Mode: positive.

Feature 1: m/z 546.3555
[104.107]=100 <C5H14NO+>
[487.280]=87 <C23H45NaO7P+ (loss of C3H9N)>
[546.353]=50 <precursor>
[86.096]=10 <C5H12N+>
[488.282]=7
[146.982]=5 <C2H5NaO4P+>
[341.305]=3 <C21H41O3+>
[105.110]=2
ID: [M+Na]+ of LPC 18:0, C26H54NO7P; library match, given at the level the spectrum supports. The spectrum gives chain length, not branching or attachment site. Compound class: lysophosphatidylcholine.

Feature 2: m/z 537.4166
[389.341]=100 <C26H45O2+>
[501.393]=76 <C32H53O4+ (loss of 2 H2O)>
[293.247]=46 <C19H33O2+>
[279.231]=41 <C18H31O2+>
[95.085]=37 <C7H11+>
[81.070]=37 <C6H9+>
[111.043]=31 <C6H7O2+>
[483.381]=28 <C32H51O3+ (loss of 3 H2O)>
[519.403]=26 <C32H55O5+ (loss of H2O)>
[465.372]=25 <C32H49O2+ (loss of H8O4)>
[405.299]=21 <C25H41O4+>
[223.169]=21 <C14H23O2+>
[109.101]=21 <C8H13+>
[137.133]=20 <C10H17+>
[184.072]=19 <C9H12O4+•>
[123.117]=18 <C9H15+>
[71.085]=18 <C5H11+>
[502.395]=17
[83.086]=17 <C6H11+>
[129.054]=17 <C6H9O3+>
[389.267]=16
[403.355]=16 <C27H47O2+>
[69.070]=15 <C5H9+>
[101.060]=14 <C5H9O2+>
[455.386]=14 <C31H51O2+ (loss of CH6O4)>
[163.148]=13 <C12H19+>
[97.101]=13 <C7H13+>
[209.153]=13 <C13H21O2+>
ID: Likely formula C32H56O6 ([M+H]+, ion C32H57O6+).

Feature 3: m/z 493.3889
[457.367]=100 <C30H49O3+ (loss of 2 H2O)>
[439.357]=57 <C30H47O2+ (loss of 3 H2O)>
[475.377]=44 <C30H51O4+ (loss of H2O)>
[343.264]=29
[429.372]=20 <C29H49O2+ (loss of CH2O2 + H2O)>
[99.080]=17 <C6H11O+>
[43.054]=15 <C3H7+>
[141.126]=14
[458.370]=14
[201.163]=13 <C15H21+>
[359.294]=11 <C24H39O2+>
[123.116]=11 <C9H15+>
[97.101]=11 <C7H13+>
[331.265]=11
[361.275]=11
[317.247]=10 <C21H33O2+>
[71.086]=10 <C5H11+>
[421.341]=10
[325.251]=9
[69.071]=9 <C5H9+>
[95.084]=9
[119.084]=9
[81.071]=8 <C6H9+>
[440.360]=8
[191.180]=8 <C14H23+>
[97.065]=7 <C6H9O+>
[329.284]=7 <C23H37O+>
[403.335]=7 <C30H43+ (loss of H10O5)>
ID: Composition C30H53O5+; not identified further. Likely class: Fatty Acyls.

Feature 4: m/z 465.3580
[429.335]=100 <C28H45O3+ (loss of 2 H2O)>
[81.070]=97 <C6H9+>
[279.232]=86 <C18H31O2+>
[401.340]=82 <C27H45O2+ (loss of CH2O2 + H2O)>
[95.086]=60 <C7H11+>
[67.054]=50 <C5H7+>
[411.326]=49 <C28H43O2+ (loss of 3 H2O)>
[465.352]=47 <precursor>
[83.086]=42 <C6H11+>
[123.117]=40 <C9H15+>
[137.132]=37 <C10H17+>
[109.100]=35
[149.132]=28 <C11H17+>
[261.220]=25 <C18H29O+>
[233.225]=25
[447.351]=25
[419.349]=25
[69.070]=23 <C5H9+>
[387.326]=21 <C26H43O2+ (loss of C2H6O3)>
[173.132]=18 <C13H17+>
[161.131]=18
[145.100]=18 <C11H13+>
[147.115]=17
[209.154]=17 <C13H21O2+>
[121.101]=17 <C9H13+>
[151.146]=15
[243.210]=15 <C18H27+>
[175.149]=15
ID: Composition C28H49O5+; not identified further.

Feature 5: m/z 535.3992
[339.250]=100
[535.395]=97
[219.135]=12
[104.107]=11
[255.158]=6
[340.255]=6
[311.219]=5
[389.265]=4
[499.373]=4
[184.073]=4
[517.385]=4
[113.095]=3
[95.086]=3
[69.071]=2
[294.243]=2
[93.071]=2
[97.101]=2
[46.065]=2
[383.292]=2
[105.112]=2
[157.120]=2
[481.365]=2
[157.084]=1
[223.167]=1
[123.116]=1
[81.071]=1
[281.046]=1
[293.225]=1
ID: Not annotated.

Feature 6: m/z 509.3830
[509.380]=100 <precursor>
[339.250]=15 <C18H36NaO4+>
[457.364]=4
[475.379]=2
[104.107]=2
[439.354]=2
[340.253]=1
[105.109]=1
[46.066]=1
[184.073]=1
[491.366]=1
[474.369]=1
[321.241]=1 <C18H34NaO3+>
[86.095]=1
[359.286]=1
[343.267]=1
[141.125]=1
[193.118]=1
[359.258]=1
[333.240]=1
[95.085]=1
[378.273]=1
[57.071]=1
ID: Likely formula C28H54O6 ([M+Na]+, ion C28H54NaO6+). Likely class: Fatty Acyls. Another ion of the same compound would help confirm this.

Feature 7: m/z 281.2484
[57.070]=100 <C4H9+>
[69.070]=91 <C5H9+>
[71.086]=66 <C5H11+>
[81.070]=62 <C6H9+>
[95.085]=44 <C7H11+>
[43.054]=43 <C3H7+>
[83.086]=43 <C6H11+>
[55.055]=38 <C4H7+>
[67.055]=34 <C5H7+>
[109.101]=27 <C8H13+>
[97.101]=26 <C7H13+>
[93.070]=15 <C7H9+>
[123.115]=14
[119.085]=13 <C9H11+>
[41.039]=12 <C3H5+>
[107.085]=11 <C8H11+>
[85.101]=10 <C6H13+>
[133.101]=9 <C10H13+>
[91.054]=9 <C7H7+>
[147.116]=8 <C11H15+>
[161.131]=8
[184.072]=7
[137.095]=7
[57.035]=7
[105.071]=6 <C8H9+>
[112.989]=6
[85.065]=5 <C5H9O+>
[192.958]=5
ID: Composition C18H33O2+; not identified further. Likely class: Fatty Acyls.

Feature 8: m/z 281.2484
[81.070]=100 <C6H9+>
[57.070]=89 <C4H9+>
[71.086]=72 <C5H11+>
[69.070]=61 <C5H9+>
[95.085]=60 <C7H11+>
[43.055]=52 <C3H7+>
[83.086]=52 <C6H11+>
[67.055]=47 <C5H7+>
[97.101]=39 <C7H13+>
[55.054]=39 <C4H7+>
[109.101]=26 <C8H13+>
[123.116]=25 <C9H15+>
[85.101]=20 <C6H13+>
[112.992]=19
[107.086]=18 <C8H11+>
[184.071]=15
[121.101]=12 <C9H13+>
[93.070]=11 <C7H9+>
[163.146]=11
[137.134]=10
[104.107]=10
[119.085]=10 <C9H11+>
[86.095]=10
[105.070]=9 <C8H9+>
[133.102]=9 <C10H13+>
[192.958]=8
[83.049]=8 <C5H7O+>
[135.118]=8 <C10H15+>
ID: Composition C18H33O2+; not identified further. Likely class: Fatty Acyls.
Possible structures for C18H34O3 [M+H-H2O]+ (probability): 10-Oxooctadecanoic acid, CCCCCCCCC(=O)CCCCCCCCC(=O)O, p=0.30; FA 18:1+1O, CCCCCCCCC1OC1CCCCCCCC(=O)O, p=0.03; none of these, p=0.67

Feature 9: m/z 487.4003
[153.127]=100 <C10H17O+>
[135.116]=52 <C10H15+>
[69.070]=52 <C5H9+>
[281.246]=51 <C18H33O2+>
[171.137]=49 <C10H19O2+>
[263.236]=48 <C18H31O+>
[245.227]=46 <C18H29+>
[83.086]=45 <C6H11+>
[109.100]=34 <C8H13+>
[95.086]=26
[161.132]=25 <C12H17+>
[57.070]=21 <C4H9+>
[93.070]=21 <C7H9+>
[97.100]=21
[111.116]=20 <C8H15+>
[155.105]=19
[133.102]=17
[147.116]=16 <C11H15+>
[179.143]=15 <C12H19O+>
[151.111]=13 <C10H15O+>
[71.085]=13 <C5H11+>
[175.148]=12 <C13H19+>
[184.074]=12
[165.128]=12 <C11H17O+>
[67.054]=11 <C5H7+>
[107.086]=11 <C8H11+>
[235.242]=10 <C17H31+>
[123.118]=10
ID: Likely formula C28H54O6 ([M+H]+, ion C28H55O6+). Likely class: Fatty Acyls.
Possible structures for C28H54O6 [M+H]+ (probability): CCCCCCCCC(O)C(CCCCCCCC(=O)O)OC(=O)CC(C)CCCC(C)(C)O, p=0.14; CCCCCCCCC(OC(=O)CC(C)CCCC(C)(C)O)C(O)CCCCCCCC(=O)O, p=0.08; none of these, p=0.78

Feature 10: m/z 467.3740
[431.352]=100 <C28H47O3+ (loss of 2 H2O)>
[413.340]=96 <C28H45O2+ (loss of 3 H2O)>
[81.070]=58 <C6H9+>
[403.357]=48 <C27H47O2+ (loss of CH2O2 + H2O)>
[449.361]=47 <C28H49O4+ (loss of H2O)>
[67.055]=45 <C5H7+>
[71.085]=41 <C5H11+>
[123.117]=33 <C9H15+>
[291.233]=33
[389.338]=32
[95.085]=31 <C7H11+>
[109.101]=30 <C8H13+>
[317.247]=25
[83.086]=25 <C6H11+>
[395.332]=25
[279.230]=23
[93.071]=23
[141.127]=22 <C9H17O+>
[69.070]=21 <C5H9+>
[319.262]=20 <C21H35O2+>
[113.097]=19 <C7H13O+>
[57.070]=18 <C4H9+>
[85.028]=18 <C4H5O2+>
[237.183]=17
[121.102]=17 <C9H13+>
[319.225]=17
[151.112]=16 <C10H15O+>
[97.101]=16 <C7H13+>
ID: Likely formula C28H50O5 ([M+H]+, ion C28H51O5+).
Possible structures for C28H50O5 [M+H]+ (probability): 3-(11,11-dicyclohexylundecyl)-3-hydroxypentanedioic acid, O=C(O)CC(O)(CCCCCCCCCCC(C1CCCCC1)C1CCCCC1)CC(=O)O, p=0.10; none of these, p=0.90

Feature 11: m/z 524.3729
[184.073]=100 <C5H15NO4P+>
[104.107]=94 <C5H14NO+>
[524.370]=86 <precursor>
[506.359]=16 <C26H53NO6P+ (loss of H2O)>
[86.096]=8 <C5H12N+>
[60.081]=3
[341.304]=2
[258.110]=2
[185.076]=2
[507.363]=2
[105.110]=2
[125.000]=1
ID: lysophosphatidylcholine; LPC 18:0; C26H54NO7P; [M+H]+.

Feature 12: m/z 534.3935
[104.107]=100 <C5H14NO+>
[534.391]=68 <precursor>
[184.074]=7 <C5H15NO4P+>
[86.097]=4 <C5H12N+>
[124.999]=2
[60.081]=1
[105.111]=1
[255.156]=1
[339.250]=1
[517.386]=1
[69.069]=1
[310.237]=1
[292.229]=1
[81.069]=1
ID: Composition C28H57NO6P+; not identified further. Likely class: Glycerophospholipids.

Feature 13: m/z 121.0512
[121.051]=100 <precursor>
[94.040]=54 <C4H4N3+ (loss of HCN)>
[67.029]=25 <C3H3N2+ (loss of C2H2N2)>
[52.019]=7 <C3H2N+ (loss of C2H3N3)>
[43.030]=3
[59.930]=2
[65.038]=2
[77.038]=1
[104.024]=1
[91.054]=1
[77.013]=1 <C4HN2+ (loss of CH4N2)>
[93.031]=1
[62.930]=1
[64.928]=1
ID: Neutral formula C5H4N4 ([M+H]+); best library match Purine, SMILES c1ncc2nc[nH]c2n1. Stereochemistry is not determined. Belongs to Organoheterocyclic compounds / Imidazopyrimidines.

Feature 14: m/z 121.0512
[121.051]=100 <precursor>
[94.040]=79 <C4H4N3+ (loss of HCN)>
[67.029]=21 <C3H3N2+ (loss of C2H2N2)>
[52.018]=6 <C3H2N+ (loss of C2H3N3)>
[77.039]=4
[43.029]=3
[79.054]=2
[67.053]=2
[65.038]=1
[40.018]=1 <C2H2N+ (loss of C3H3N3)>
ID: Putatively Purine (C5H4N4, [M+H]+): c1ncc2nc[nH]c2n1 Regioisomers cannot be ruled out by MS2. (Organoheterocyclic compounds / Imidazopyrimidines).

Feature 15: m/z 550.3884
[550.387]=100 <precursor>
[104.107]=90 <C5H14NO+>
[184.073]=88 <C5H15NO4P+>
[532.375]=15 <C28H55NO6P+ (loss of H2O)>
[86.097]=5 <C5H12N+>
[533.378]=2
[60.081]=2
[258.111]=2
[105.110]=2
[367.320]=2
[185.076]=2
[125.000]=1
ID: Lipid: LPC 20:1 (C28H56NO7P, [M+H]+). Double-bond position and branching are not determined.

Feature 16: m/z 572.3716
[104.107]=100 <C5H14NO+>
[513.295]=77 <C25H47NaO7P+ (loss of C3H9N)>
[572.368]=64 <precursor>
[514.299]=8
[86.096]=8 <C5H12N+>
[146.981]=6 <C2H5NaO4P+>
[367.320]=2
[71.072]=2
[105.110]=1
[60.081]=1
ID: Likely formula C28H56NO7P ([M+Na]+, ion C28H56NNaO7P+). Likely class: Glycerophospholipids.

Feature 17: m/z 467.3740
[413.340]=100 <C28H45O2+ (loss of 3 H2O)>
[431.350]=86
[81.070]=66 <C6H9+>
[123.116]=49 <C9H15+>
[403.355]=49
[319.226]=47
[449.361]=41 <C28H49O4+ (loss of H2O)>
[67.054]=38 <C5H7+>
[291.231]=37 <C19H31O2+>
[95.085]=32 <C7H11+>
[345.278]=29
[279.231]=28 <C18H31O2+>
[389.337]=27
[337.238]=24
[309.240]=24
[151.111]=23 <C10H15O+>
[97.100]=23 <C7H13+>
[83.085]=23 <C6H11+>
[133.101]=23 <C10H13+>
[109.101]=22 <C8H13+>
[305.249]=18
[319.258]=18
[121.101]=16 <C9H13+>
[97.066]=16 <C6H9O+>
[71.086]=15 <C5H11+>
[135.117]=15 <C10H15+>
[315.230]=15
[317.243]=15
ID: Composition C28H51O5+; not identified further.

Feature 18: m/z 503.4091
[95.086]=100 <C7H11+>
[121.101]=40 <C9H13+>
[503.406]=34 <precursor>
[467.389]=23 <C32H51O2+ (loss of 2 H2O)>
[485.397]=16 <C32H53O3+ (loss of H2O)>
[109.100]=7 <C8H13+>
[407.313]=6
[357.278]=6 <C24H37O2+>
[393.302]=6
[107.085]=6 <C8H11+>
[359.291]=5
[263.201]=5 <C17H27O2+>
[375.291]=5
[347.293]=5 <C23H39O2+>
[371.292]=5
[259.204]=4 <C18H27O+>
[389.307]=4
[81.070]=4 <C6H9+>
[133.100]=4
[149.132]=4
[123.116]=4
[277.215]=4
[97.100]=4
[333.280]=4
[361.309]=3
[449.372]=3
[341.282]=3
[233.227]=3
ID: Composition C32H55O4+; not identified further.

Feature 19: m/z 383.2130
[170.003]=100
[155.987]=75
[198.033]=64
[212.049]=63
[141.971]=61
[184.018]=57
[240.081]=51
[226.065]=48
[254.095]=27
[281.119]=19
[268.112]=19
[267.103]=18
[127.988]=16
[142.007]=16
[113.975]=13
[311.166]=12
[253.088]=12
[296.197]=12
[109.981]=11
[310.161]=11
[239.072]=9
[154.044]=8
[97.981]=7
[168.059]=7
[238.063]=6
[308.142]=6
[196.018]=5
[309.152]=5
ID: Unknown.

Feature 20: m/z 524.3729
[184.073]=100 <C5H15NO4P+>
[104.107]=95 <C5H14NO+>
[524.370]=80 <precursor>
[506.359]=16 <C26H53NO6P+ (loss of H2O)>
[86.096]=9 <C5H12N+>
[258.109]=3
[60.081]=2
[105.110]=2
[185.075]=2
[124.999]=2
[507.360]=2
[341.305]=2
[478.401]=1
ID: Lipid: LPC 18:0 (C26H54NO7P, [M+H]+). The spectrum gives chain length, not branching or attachment site.

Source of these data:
Organism: Homo sapiens
MS platform: 6545 Q-TOF LC/MS
Dose: 25 uL injection
Project: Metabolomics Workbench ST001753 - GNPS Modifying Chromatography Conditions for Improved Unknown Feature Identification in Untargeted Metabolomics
Keywords: GNPS
